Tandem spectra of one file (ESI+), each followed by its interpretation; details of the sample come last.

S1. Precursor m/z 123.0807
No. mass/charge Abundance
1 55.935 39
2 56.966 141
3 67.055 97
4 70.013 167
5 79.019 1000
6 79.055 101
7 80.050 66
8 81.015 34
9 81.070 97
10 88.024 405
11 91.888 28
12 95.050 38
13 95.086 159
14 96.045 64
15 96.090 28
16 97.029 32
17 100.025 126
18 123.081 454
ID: Fragment formulas: 95.086 C7H11+, 81.070 C6H9+, 79.055 C6H7+, 79.019 C5H3O+, 67.055 C5H7+. C8H11O+; most likely C8H10O as [M+H]+. No structure assigned. Eluted at 1.2 min.

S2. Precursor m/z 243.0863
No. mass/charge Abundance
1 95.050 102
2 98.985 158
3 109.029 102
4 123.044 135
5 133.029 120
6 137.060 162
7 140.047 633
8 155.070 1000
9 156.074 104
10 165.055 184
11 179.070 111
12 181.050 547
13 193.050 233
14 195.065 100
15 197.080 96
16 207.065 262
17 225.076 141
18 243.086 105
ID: Assigned ions: 207.065 C11H11O4+, 181.050 C9H9O4+, 155.070 C8H11O3+. C11H15O6+; most likely C11H14O6 as [M+H]+. No structure assigned. Class: Organooxygen compounds. Eluted at 1.3 min.
Possible structures for C11H14O6 [M+H]+ (probability): 2,3-dihydroxy-1-(4-hydroxy-3,5-dimethoxyphenyl)propan-1-one, COc1cc(C(=O)C(O)CO)cc(OC)c1O, p=44%; not listed, p=56%

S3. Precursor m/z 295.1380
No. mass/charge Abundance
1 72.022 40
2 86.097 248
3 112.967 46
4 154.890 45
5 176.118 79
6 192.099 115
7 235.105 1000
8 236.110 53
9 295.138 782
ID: No confident match or formula. Eluted at 1.4 min.

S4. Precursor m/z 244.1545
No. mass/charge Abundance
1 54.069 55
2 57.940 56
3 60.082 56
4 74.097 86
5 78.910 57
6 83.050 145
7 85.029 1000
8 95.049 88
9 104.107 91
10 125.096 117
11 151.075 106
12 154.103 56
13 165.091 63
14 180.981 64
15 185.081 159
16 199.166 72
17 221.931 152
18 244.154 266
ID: Assigned ions: 185.081 C9H13O4+, 151.075 C9H11O2+, 125.096 C8H13O+, 104.107 C5H14NO+, 85.029 C4H5O2+, 83.050 C5H7O+. Level 3: CAR 5:1 | C12H21NO4 | [M+H]+. Double-bond position and branching are not determined. Eluted at 1.4 min.

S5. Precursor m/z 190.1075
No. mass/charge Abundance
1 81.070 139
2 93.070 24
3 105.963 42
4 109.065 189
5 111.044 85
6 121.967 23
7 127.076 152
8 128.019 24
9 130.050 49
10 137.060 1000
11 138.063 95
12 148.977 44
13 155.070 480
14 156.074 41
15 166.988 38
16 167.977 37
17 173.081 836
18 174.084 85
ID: Assigned ions: 173.081 C8H13O4+, 137.060 C8H9O2+. The ion is C8H16NO4+. Eluted at 1.4 min.

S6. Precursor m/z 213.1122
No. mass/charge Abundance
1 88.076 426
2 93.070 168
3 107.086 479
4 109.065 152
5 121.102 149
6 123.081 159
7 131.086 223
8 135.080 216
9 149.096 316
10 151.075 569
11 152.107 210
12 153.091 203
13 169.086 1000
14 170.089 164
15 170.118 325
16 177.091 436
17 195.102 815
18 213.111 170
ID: Main product ions: 195.102 C11H15O3+, 169.086 C9H13O3+, 151.075 C9H11O2+. C11H17O4+; most likely C11H16O4 as [M+H]+. No structure assigned. Eluted at 1.4 min.
Possible structures for C11H16O4 [M+H]+ (probability): Piterrione D, CC(=O)CCC1=C(CC(C)O)C(=O)OC1, p=14%; 6,7-dihydroxy-2-propyl-2,4-octadien-4-olide, CCCC1=CC(=CC(O)C(C)O)OC1=O, p=4%; not listed, p=82%

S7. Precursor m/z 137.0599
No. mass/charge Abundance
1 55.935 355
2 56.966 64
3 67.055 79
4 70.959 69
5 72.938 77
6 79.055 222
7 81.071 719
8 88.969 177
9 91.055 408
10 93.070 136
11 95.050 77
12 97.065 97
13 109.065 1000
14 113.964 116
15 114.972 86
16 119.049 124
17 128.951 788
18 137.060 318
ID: Main product ions: 109.065 C7H9O+, 91.055 C7H7+, 81.071 C6H9+. The ion is C8H9O2+. Eluted at 1.4 min.

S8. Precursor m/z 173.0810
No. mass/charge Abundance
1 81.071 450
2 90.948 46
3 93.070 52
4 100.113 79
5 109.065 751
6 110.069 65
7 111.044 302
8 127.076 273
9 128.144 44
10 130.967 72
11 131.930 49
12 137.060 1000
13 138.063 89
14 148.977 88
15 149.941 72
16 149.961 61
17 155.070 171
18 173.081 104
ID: Peaks explained: 137.060 C8H9O2+, 111.044 C6H7O2+, 109.065 C7H9O+, 81.071 C6H9+. The ion is C8H13O4+. Eluted at 1.4 min.

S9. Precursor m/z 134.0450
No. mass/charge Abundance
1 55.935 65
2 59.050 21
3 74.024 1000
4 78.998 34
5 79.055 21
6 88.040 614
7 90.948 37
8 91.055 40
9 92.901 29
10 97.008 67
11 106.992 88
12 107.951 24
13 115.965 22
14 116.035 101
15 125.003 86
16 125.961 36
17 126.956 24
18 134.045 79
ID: Main product ions: 116.035 C4H6NO3+, 88.040 C3H6NO2+, 74.024 C2H4NO2+. [M+H]+ of C4H7NO4: Aspartic acid, NC(CC(=O)O)C(=O)O. Class: Carboxylic acids and derivatives. Eluted at 1.5 min.
Possible structures for C4H7NO4 [M+H]+ (probability): Aspartic acid, NC(CC(=O)O)C(=O)O, p=96%; not listed, p=4%

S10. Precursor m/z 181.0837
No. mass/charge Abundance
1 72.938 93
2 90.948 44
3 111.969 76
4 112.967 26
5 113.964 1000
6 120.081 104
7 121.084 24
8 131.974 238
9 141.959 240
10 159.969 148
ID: Unassigned. Eluted at 1.5 min.

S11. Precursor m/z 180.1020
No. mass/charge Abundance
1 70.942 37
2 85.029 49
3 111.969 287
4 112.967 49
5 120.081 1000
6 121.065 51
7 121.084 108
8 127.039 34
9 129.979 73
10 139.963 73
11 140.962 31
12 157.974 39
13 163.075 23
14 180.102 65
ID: Peaks explained: 121.065 C8H9O+, 120.081 C8H10N+, 85.029 C4H5O2+. [M+H]+ of C10H13NO2: Methyl l-phenylalaninate, COC(=O)C(N)Cc1ccccc1. Eluted at 1.5 min.
Possible structures for C10H13NO2 [M+H]+ (probability): Methyl l-phenylalaninate, COC(=O)C(N)Cc1ccccc1, p=99%; not listed, p=1%

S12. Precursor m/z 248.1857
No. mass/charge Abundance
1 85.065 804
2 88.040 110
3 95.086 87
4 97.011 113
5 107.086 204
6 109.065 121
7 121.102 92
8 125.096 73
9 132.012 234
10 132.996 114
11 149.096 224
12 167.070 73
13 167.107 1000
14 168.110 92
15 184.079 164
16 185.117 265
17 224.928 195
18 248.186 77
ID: Fragment formulas: 185.117 C10H17O3+, 167.107 C10H15O2+, 149.096 C10H13O+, 109.065 C7H9O+, 107.086 C8H11+, 85.065 C5H9O+. C12H26NO4+; most likely C12H22O4 as [M+NH4]+. No structure assigned. Eluted at 1.5 min.

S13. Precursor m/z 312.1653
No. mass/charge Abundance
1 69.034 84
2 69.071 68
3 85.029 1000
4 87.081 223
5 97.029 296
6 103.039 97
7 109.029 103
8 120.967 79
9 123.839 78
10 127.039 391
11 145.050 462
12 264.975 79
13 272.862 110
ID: Main product ions: 145.050 C6H9O4+, 127.039 C6H7O3+, 85.029 C4H5O2+. C12H26NO8+; most likely C12H22O8 as [M+NH4]+. No structure assigned. Eluted at 1.7 min.

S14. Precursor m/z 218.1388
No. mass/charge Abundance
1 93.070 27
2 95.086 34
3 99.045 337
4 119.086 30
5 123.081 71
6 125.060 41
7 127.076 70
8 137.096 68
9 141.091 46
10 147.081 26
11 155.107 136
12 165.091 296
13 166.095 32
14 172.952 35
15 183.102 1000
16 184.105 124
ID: Peaks explained: 183.102 C10H15O3+, 165.091 C10H13O2+, 99.045 C5H7O2+. C10H20NO4+; most likely C10H16O4 as [M+NH4]+. No structure assigned. Eluted at 1.8 min.
Possible structures for C10H16O4 [M+NH4]+ (probability): 6,9-dioxo-decanoic acid, CC(=O)CCC(=O)CCCCC(=O)O, p=18%; not listed, p=82%

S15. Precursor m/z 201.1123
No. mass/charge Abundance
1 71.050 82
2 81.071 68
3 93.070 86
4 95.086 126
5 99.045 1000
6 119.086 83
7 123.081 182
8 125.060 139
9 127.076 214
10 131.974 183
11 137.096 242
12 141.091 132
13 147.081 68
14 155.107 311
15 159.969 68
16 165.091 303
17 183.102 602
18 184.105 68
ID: Fragment formulas: 183.102 C10H15O3+, 155.107 C9H15O2+, 99.045 C5H7O2+. The ion is C10H17O4+. Eluted at 1.8 min.

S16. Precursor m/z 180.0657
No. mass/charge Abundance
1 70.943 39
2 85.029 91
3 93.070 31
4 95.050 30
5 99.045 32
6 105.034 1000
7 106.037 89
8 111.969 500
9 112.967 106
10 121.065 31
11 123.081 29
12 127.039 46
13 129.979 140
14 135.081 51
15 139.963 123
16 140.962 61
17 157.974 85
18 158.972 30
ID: Fragment formulas: 127.039 C6H7O3+, 105.034 C7H5O+, 85.029 C4H5O2+. The ion is C9H10NO3+. Eluted at 1.8 min.

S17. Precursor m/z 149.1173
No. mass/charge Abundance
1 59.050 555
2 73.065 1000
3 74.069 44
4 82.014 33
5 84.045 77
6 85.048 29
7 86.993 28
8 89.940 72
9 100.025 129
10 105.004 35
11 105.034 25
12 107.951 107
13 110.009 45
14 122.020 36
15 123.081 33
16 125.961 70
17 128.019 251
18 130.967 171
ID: Fragment formulas: 73.065 C4H9O+, 59.050 C3H7O+. C7H17O3+; most likely C7H16O3 as [M+H]+. No structure assigned. Class: Organooxygen compounds. Eluted at 1.8 min.

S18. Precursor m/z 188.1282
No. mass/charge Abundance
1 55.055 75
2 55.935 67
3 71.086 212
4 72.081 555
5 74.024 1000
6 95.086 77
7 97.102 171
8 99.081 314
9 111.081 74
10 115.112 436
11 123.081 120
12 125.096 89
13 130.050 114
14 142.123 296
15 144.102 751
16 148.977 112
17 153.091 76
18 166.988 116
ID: Peaks explained: 144.102 C7H14NO2+, 115.112 C7H15O+, 74.024 C2H4NO2+, 72.081 C4H10N+. C9H18NO3+; most likely C9H17NO3 as [M+H]+. No structure assigned. Class: Carboxylic acids and derivatives. Eluted at 1.8 min.
Possible structures for C9H17NO3 [M+H]+ (probability): 2-amino-4-oxononanoic acid, CCCCCC(=O)CC(N)C(=O)O, p=23%; not listed, p=77%

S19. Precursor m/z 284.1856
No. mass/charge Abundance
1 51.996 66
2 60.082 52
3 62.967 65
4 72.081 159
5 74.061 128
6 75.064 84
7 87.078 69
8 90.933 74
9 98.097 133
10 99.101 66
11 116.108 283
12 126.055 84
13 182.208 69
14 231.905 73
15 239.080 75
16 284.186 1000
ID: Fragments: 116.108 C6H14NO+, 72.081 C4H10N+. The ion is C15H26NO4+. Eluted at 1.8 min.

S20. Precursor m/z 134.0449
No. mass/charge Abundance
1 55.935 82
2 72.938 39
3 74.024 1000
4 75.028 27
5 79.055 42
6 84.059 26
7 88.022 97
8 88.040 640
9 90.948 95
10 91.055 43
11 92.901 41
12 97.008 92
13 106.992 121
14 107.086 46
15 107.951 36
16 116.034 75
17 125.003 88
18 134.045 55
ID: Fragments: 116.034 C4H6NO3+, 88.040 C3H6NO2+, 74.024 C2H4NO2+. [M+H]+ of C4H7NO4: Aspartic acid, NC(CC(=O)O)C(=O)O. Eluted at 1.9 min.
Possible structures for C4H7NO4 [M+H]+ (probability): Aspartic acid, NC(CC(=O)O)C(=O)O, p=96%; not listed, p=4%

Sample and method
Organism: Homo sapiens
Mass spectrometer: Q Exactive
Study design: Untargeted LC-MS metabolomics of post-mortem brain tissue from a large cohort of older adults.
Material: brain tissue
Data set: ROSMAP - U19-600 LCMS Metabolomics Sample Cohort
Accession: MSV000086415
